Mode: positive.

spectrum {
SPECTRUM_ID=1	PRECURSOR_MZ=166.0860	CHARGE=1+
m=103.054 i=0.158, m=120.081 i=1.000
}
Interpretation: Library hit: Phenylalanine; C9H11NO2; [M+H]+; NC(Cc1ccccc1)C(=O)O. A positional isomer or stereoisomer could give the same spectrum. Class: Organic acids and derivatives > Carboxylic acids and derivatives. Retention 15.7 min. CE 50.
Peak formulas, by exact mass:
  120.081: C8H10N+
  103.054: C8H7+

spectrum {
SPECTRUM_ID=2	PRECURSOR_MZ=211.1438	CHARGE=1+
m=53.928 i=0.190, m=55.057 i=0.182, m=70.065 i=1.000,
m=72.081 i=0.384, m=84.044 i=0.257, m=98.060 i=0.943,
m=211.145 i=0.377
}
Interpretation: Ion formula C11H19N2O2+; adduct and structure open. Class: Carboxylic acids and derivatives. (p = 1.00). Retention 15.7 min. CE 50.
Peak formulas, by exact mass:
  211.145: precursor
  98.060: C5H8NO+
  84.044: C4H6NO+
  72.081: C4H10N+
  70.065: C4H8N+

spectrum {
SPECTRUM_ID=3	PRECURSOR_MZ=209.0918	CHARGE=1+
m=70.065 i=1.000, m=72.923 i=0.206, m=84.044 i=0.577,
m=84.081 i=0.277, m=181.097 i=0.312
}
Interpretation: Ion formula C10H13N2O3+; adduct and structure open. (p = 0.99). Retention 15.7 min. CE 50.
Peak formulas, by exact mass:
  181.097: C9H13N2O2+
  84.081: C5H10N+
  84.044: C4H6NO+
  70.065: C4H8N+
Possible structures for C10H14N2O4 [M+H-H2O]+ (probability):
  PyroGlu-Pro, O=C1CCC(C(=O)N2CCCC2C(=O)O)N1, p=0.29
  something else, p=0.71

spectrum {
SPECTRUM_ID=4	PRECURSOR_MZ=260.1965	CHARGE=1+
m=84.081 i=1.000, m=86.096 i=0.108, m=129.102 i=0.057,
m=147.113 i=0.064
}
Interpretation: [M+H]+ of H-Lys-Leu-OH (C12H25N3O3); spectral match. CC(C)CC(NC(=O)C(N)CCCCN)C(=O)O No standard was run, so an isomer is possible. Belongs to Organic acids and derivatives / Carboxylic acids and derivatives. Retention 15.7 min. CE 50.
Peak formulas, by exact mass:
  147.113: C6H15N2O2+
  129.102: C6H13N2O+
  86.096: C5H12N+
  84.081: C5H10N+

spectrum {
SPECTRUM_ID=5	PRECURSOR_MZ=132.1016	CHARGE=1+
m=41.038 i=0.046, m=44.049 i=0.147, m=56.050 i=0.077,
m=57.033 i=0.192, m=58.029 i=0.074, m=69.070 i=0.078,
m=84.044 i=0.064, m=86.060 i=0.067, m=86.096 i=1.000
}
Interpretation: [M+H]+ of C6H13NO2. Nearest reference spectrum Leucine, CC(C)CC(N)C(=O)O; the fit is partial, so an isomer is as likely. The isomer Norleucine (CCCCC(N)C(=O)O) fits about as well. Class: Carboxylic acids and derivatives. Retention 15.7 min. CE 50.
Peak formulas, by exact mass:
  86.096: C5H12N+
  69.070: C5H9+
  44.049: C2H6N+
  41.038: C3H5+

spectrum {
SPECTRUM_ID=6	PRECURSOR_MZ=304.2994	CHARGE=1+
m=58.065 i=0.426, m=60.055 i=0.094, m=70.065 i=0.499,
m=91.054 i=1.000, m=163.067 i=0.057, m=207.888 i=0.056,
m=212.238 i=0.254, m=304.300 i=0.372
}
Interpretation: Benzododecinium, CCCCCCCCCCCC[N+](C)(C)Cc1ccccc1 or a close isomer (C21H38N, [M]+). Class: Benzene and substituted derivatives. (p = 0.94). Retention 15.7 min. CE 50.
Peak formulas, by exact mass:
  304.300: precursor
  91.054: C7H7+
  70.065: C4H8N+
  58.065: C3H8N+
Possible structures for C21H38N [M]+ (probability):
  Benzododecinium, CCCCCCCCCCCC[N+](C)(C)Cc1ccccc1, p=0.94
  something else, p=0.06

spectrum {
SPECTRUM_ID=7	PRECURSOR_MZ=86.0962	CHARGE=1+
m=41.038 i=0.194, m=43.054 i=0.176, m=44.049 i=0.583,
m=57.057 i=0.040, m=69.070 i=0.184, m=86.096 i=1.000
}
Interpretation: Ion formula C5H12N+; adduct and structure open. Possibly formed in the source. (p = 1.00). Retention 15.7 min. CE 50.
Peak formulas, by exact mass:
  86.096: precursor
  69.070: C5H9+
  44.049: C2H6N+
  43.054: C3H7+
  41.038: C3H5+

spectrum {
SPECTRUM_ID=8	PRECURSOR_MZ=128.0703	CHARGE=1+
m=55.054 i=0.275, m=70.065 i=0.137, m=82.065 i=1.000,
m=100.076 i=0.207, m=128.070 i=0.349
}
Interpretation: Ion formula C6H10NO2+; adduct and structure open. (p = 1.00). Retention 15.7 min. CE 50.
Peak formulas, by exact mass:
  128.070: precursor
  100.076: C5H10NO+
  82.065: C5H8N+
  70.065: C4H8N+
  55.054: C4H7+
Possible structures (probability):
  O=C(O)C1=NCCCC1 as [M+H]+, p=0.31
  Isoguvacine, O=C(O)C1=CCNCC1 as [M+H]+, p=0.07
  O=C(O)C1CCC(O)CN1 as [M+H-H2O]+, p=0.04
  4-Methylene-proline, C=C1CNC(C(=O)O)C1 as [M+H]+, p=0.04
  something else, p=0.54

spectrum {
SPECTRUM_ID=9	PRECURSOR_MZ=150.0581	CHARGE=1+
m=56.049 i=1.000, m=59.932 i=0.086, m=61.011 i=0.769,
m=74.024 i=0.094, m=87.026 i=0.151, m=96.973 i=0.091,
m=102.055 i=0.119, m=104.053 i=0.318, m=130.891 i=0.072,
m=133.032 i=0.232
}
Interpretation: [M+H]+, C5H11NO2S, CSCCC(N)C(=O)O, Methionine [level 2] No standard was run, so an isomer is possible. Compound class: Carboxylic acids and derivatives. Retention 15.7 min. CE 50.
Peak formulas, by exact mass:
  133.032: C5H9O2S+
  104.053: C4H10NS+
  102.055: C4H8NO2+
  87.026: C4H7S+
  74.024: C2H4NO2+
  61.011: C2H5S+
  56.049: C3H6N+

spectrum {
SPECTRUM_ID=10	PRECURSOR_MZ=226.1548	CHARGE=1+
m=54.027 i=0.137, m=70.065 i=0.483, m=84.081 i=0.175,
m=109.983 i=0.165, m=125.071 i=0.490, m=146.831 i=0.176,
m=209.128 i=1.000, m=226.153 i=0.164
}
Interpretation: Likely formula C11H19N3O2 ([M+H]+, ion C11H20N3O2+). Class: Carboxylic acids and derivatives. (p = 0.80). Retention 15.7 min. CE 50.
Peak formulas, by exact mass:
  226.153: precursor
  209.128: C11H17N2O2+
  125.071: C6H9N2O+
  84.081: C5H10N+
  70.065: C4H8N+
Possible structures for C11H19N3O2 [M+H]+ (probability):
  NCCCCC1NC(=O)C2CCCN2C1=O, p=0.30
  something else, p=0.70

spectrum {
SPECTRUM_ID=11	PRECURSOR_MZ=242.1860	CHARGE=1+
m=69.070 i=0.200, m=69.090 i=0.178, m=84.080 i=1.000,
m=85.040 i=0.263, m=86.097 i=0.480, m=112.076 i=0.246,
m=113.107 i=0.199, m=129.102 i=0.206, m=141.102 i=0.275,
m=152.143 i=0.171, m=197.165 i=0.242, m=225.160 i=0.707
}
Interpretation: Likely formula C12H23N3O2 ([M+H]+, ion C12H24N3O2+). (p = 0.75). Retention 15.7 min. CE 50.
Peak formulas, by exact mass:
  225.160: C12H21N2O2+
  197.165: C11H21N2O+
  152.143: C10H18N+
  141.102: C7H13N2O+
  129.102: C6H13N2O+
  113.107: C6H13N2+
  112.076: C6H10NO+
  86.097: C5H12N+
  85.040: C3H5N2O+
  84.080: C5H10N+
  69.070: C5H9+
Possible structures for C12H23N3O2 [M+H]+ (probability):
  3-(4-aminobutyl)-6-(2-methylpropyl)piperazine-2,5-dione, CC(C)CC1NC(=O)C(CCCCN)NC1=O, p=0.24
  3-(4-aminobutyl)-6-[(2S)-butan-2-yl]piperazine-2,5-dione, CCC(C)C1NC(=O)C(CCCCN)NC1=O (in silico), p=0.04
  something else, p=0.72

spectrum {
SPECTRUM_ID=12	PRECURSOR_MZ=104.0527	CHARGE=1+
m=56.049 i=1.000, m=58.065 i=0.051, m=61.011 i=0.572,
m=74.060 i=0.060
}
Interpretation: Ion formula C4H10NS+; adduct and structure open. Possibly formed in the source. (p = 1.00). Retention 15.7 min. CE 50.
Peak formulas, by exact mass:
  61.011: C2H5S+
  58.065: C3H8N+
  56.049: C3H6N+

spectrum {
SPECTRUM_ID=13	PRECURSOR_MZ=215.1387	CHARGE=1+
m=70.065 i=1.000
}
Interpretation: Ion formula C10H19N2O3+; adduct and structure open. Class: Carboxylic acids and derivatives. Possibly formed in the source. (p = 1.00). Retention 15.7 min. CE 50.
Peak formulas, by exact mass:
  70.065: C4H8N+

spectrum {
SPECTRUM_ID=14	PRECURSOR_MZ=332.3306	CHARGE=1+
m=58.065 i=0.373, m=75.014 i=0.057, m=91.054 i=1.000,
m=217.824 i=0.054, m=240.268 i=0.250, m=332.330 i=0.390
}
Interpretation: Benzyl-dimethyl-tetradecylammonium, CCCCCCCCCCCCCC[N+](C)(C)Cc1ccccc1 or a close isomer (C23H42N, [M]+). Class: Benzene and substituted derivatives. (p = 0.96). Retention 15.7 min. CE 50.
Peak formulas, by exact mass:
  332.330: precursor
  240.268: C16H34N+
  91.054: C7H7+
  58.065: C3H8N+
Possible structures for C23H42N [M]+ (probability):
  Benzyl-dimethyl-tetradecylammonium, CCCCCCCCCCCCCC[N+](C)(C)Cc1ccccc1, p=0.96
  something else, p=0.04

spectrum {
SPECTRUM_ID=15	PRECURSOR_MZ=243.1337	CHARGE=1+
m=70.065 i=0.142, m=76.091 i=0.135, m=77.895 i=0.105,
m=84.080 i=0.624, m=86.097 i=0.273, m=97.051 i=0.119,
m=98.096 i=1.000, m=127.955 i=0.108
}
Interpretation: Ion formula C11H19N2O4+; adduct and structure open. (p = 0.98). Retention 15.7 min. CE 50.
Peak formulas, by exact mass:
  98.096: C6H12N+
  86.097: C5H12N+
  84.080: C5H10N+
  70.065: C4H8N+

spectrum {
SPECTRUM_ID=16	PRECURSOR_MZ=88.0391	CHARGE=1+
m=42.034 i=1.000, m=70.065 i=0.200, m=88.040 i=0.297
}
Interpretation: Ion formula C3H6NO2+; adduct and structure open. Class: Carboxylic acids and derivatives. Possibly formed in the source. (p = 1.00). Retention 15.7 min. CE 50.
Peak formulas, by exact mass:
  88.040: precursor
  42.034: C2H4N+

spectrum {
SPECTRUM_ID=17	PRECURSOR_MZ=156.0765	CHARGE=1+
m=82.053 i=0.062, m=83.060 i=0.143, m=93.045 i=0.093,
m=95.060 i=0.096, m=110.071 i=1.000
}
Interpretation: Neutral formula C6H9N3O2 ([M+H]+); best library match histidine, SMILES NC(Cc1cnc[nH]1)C(=O)O. Belongs to Organic acids and derivatives / Carboxylic acids and derivatives. Retention 15.7 min. CE 50.
Peak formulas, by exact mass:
  110.071: C5H8N3+ histidine immonium
  95.060: C5H7N2+
  93.045: C5H5N2+
  83.060: C4H7N2+ from *Cc1cnc[nH]1

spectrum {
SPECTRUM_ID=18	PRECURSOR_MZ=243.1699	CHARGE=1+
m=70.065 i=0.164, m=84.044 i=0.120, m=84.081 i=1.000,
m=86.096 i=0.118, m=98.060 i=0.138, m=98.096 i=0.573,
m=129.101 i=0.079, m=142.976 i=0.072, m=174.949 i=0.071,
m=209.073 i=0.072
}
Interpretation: Ion formula C12H23N2O3+; adduct and structure open. (p = 0.96). Retention 15.7 min. CE 50.
Peak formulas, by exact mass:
  98.096: C6H12N+
  98.060: C5H8NO+
  86.096: C5H12N+
  84.081: C5H10N+
  84.044: C4H6NO+
  70.065: C4H8N+

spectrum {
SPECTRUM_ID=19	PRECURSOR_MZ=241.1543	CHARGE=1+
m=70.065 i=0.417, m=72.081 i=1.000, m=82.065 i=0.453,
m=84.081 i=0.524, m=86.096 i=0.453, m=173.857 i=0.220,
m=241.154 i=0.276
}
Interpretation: Ion formula C12H21N2O3+; adduct and structure open. Class: Carboxylic acids and derivatives. (p = 1.00). Retention 15.7 min. CE 50.
Peak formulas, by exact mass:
  241.154: precursor
  86.096: C5H12N+
  84.081: C5H10N+
  82.065: C5H8N+
  72.081: C4H10N+
  70.065: C4H8N+

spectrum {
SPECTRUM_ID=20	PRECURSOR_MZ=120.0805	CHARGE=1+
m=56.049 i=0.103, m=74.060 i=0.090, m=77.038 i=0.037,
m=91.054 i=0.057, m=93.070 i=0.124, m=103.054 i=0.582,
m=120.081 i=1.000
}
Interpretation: Ion formula C8H10N+; adduct and structure open. Possibly formed in the source. (p = 1.00). Retention 15.7 min. CE 50.
Peak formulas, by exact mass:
  120.081: precursor
  103.054: C8H7+
  93.070: C7H9+
  91.054: C7H7+
  77.038: C6H5+
  56.049: C3H6N+

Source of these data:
Species: Escherichia coli
MS platform: Thermo Orbitrap Exploris 240
Sample metadata: dose: 4x MIC; strain: clinical isolate; material: culture supernatant; time: 0 h
Study: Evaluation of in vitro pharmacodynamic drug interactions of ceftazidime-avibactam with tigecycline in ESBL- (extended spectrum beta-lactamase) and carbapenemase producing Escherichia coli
